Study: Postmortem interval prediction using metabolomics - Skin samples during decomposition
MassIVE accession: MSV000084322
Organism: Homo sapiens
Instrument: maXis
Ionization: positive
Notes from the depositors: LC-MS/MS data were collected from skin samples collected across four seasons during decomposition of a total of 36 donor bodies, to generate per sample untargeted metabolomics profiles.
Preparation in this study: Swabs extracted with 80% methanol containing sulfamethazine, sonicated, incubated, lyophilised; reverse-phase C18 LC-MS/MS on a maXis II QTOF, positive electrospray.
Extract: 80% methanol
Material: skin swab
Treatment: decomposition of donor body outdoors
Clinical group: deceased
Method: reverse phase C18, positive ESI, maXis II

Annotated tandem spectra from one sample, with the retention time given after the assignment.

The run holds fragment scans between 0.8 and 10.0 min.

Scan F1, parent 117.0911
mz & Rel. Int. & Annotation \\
75.046 & 1 &  \\
76.049 & 1 &  \\
87.032 & 1 &  \\
88.939 & 1 &  \\
89.060 & 11 & C4H9O2+ (loss of C2H4) \\
89.105 & 1 &  \\
93.043 & 1 &  \\
99.062 & 1 &  \\
99.088 & 1 &  \\
105.055 & 1 &  \\
117.091 & 100 & C6H13O2+ (precursor) \\
Ion C6H13O2+, likely [M+H]+ of C6H12O2; structure open. Confidence 0.95. Observed at 3.41 min.
Candidates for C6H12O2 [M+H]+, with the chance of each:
- 43% Butyl acetate, CCCCOC(C)=O
- 14% ethyl butanoate, CCCC(=O)OCC
- 10% 3-ethoxy-2-methyloxetane, CCOC1COC1C
- 33% something else

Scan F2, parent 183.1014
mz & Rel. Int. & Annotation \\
93.071 & 7 & C7H9+ (loss of C3H6O3) \\
95.084 & 4 & C7H11+ (loss of C3H4O3) \\
97.069 & 3 &  \\
99.041 & 6 &  \\
100.052 & 2 &  \\
101.049 & 2 &  \\
109.088 & 2 &  \\
119.086 & 5 & C9H11+ (loss of CH2O2 + H2O) \\
123.078 & 9 &  \\
125.060 & 15 & C7H9O2+ (loss of C3H6O) \\
137.097 & 14 & C9H13O+ (loss of CH2O2) \\
147.074 & 3 &  \\
155.048 & 2 &  \\
155.105 & 5 &  \\
163.111 & 2 &  \\
165.090 & 44 & C10H13O2+ (loss of H2O) \\
166.094 & 5 &  \\
167.068 & 4 &  \\
177.992 & 3 &  \\
183.102 & 100 & C10H15O3+ (precursor) \\
Ion C10H15O3+, likely [M+H]+ of C10H14O3; structure open. Confidence 0.92. Observed at 1.98 min.

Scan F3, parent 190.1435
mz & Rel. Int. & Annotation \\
112.111 & 16 & C7H14N+ (loss of C2H6O3) \\
113.099 & 1 &  \\
123.042 & 4 &  \\
130.121 & 14 & C7H16NO+ (loss of C2H4O2) \\
132.130 & 4 &  \\
162.031 & 6 &  \\
172.132 & 25 & C9H18NO2+ (loss of H2O) \\
190.143 & 100 & C9H20NO3+ (precursor) \\
Ion C9H20NO3+, likely [M+H]+ of C9H19NO3; structure open. Likely class: Carboxylic acids and derivatives. Confidence 0.95. Observed at 2.06 min.
Candidates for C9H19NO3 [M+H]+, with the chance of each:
- 7% CCCCCC(O)C(N)CC(=O)O (in silico)
- 3% CCCCC(O)CC(N)CC(=O)O (in silico)
- 90% something else

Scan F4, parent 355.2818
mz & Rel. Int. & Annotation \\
81.072 & 11 &  \\
93.015 & 8 &  \\
95.087 & 8 & C7H11+ \\
97.030 & 7 & C5H5O2+ \\
107.088 & 9 &  \\
109.100 & 21 & C8H13+ \\
123.118 & 14 & C9H15+ \\
135.113 & 11 &  \\
141.131 & 7 &  \\
149.115 & 7 &  \\
149.137 & 15 &  \\
155.145 & 13 & C10H19O+ \\
161.127 & 11 &  \\
163.150 & 17 & C12H19+ \\
165.136 & 7 &  \\
175.144 & 12 &  \\
179.048 & 8 &  \\
179.179 & 9 & C13H23+ \\
233.078 & 9 &  \\
245.222 & 61 &  \\
246.234 & 19 &  \\
263.237 & 100 & C18H31O+ (loss of C3H8O3) \\
264.242 & 15 &  \\
322.823 & 7 &  \\
337.274 & 30 & C21H37O3+ (loss of H2O) \\
353.138 & 8 &  \\
353.188 & 8 &  \\
353.245 & 12 &  \\
Ion C21H39O4+, likely [M+H]+ of C21H38O4; structure open. Confidence 0.91. Observed at 5.79 min.

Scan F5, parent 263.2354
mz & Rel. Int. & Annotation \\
95.089 & 3 &  \\
97.047 & 6 &  \\
97.065 & 3 & C6H9O+ \\
107.085 & 3 & C8H11+ \\
113.099 & 4 &  \\
121.100 & 14 & C9H13+ \\
123.092 & 6 &  \\
133.080 & 3 &  \\
133.100 & 10 & C10H13+ \\
136.107 & 6 &  \\
141.129 & 4 &  \\
147.111 & 4 &  \\
149.057 & 4 &  \\
149.119 & 4 &  \\
161.126 & 4 &  \\
165.170 & 9 &  \\
174.139 & 4 &  \\
175.151 & 10 &  \\
179.171 & 4 &  \\
189.145 & 4 &  \\
189.164 & 4 & C14H21+ (loss of C4H10O) \\
217.199 & 3 &  \\
245.227 & 47 & C18H29+ (loss of H2O) \\
246.169 & 4 &  \\
246.227 & 7 &  \\
259.104 & 10 &  \\
259.128 & 5 &  \\
263.237 & 100 & C18H31O+ (precursor) \\
The ion is C18H31O+. Possibly formed in the source. Confidence 0.97. Observed at 6.21 min.
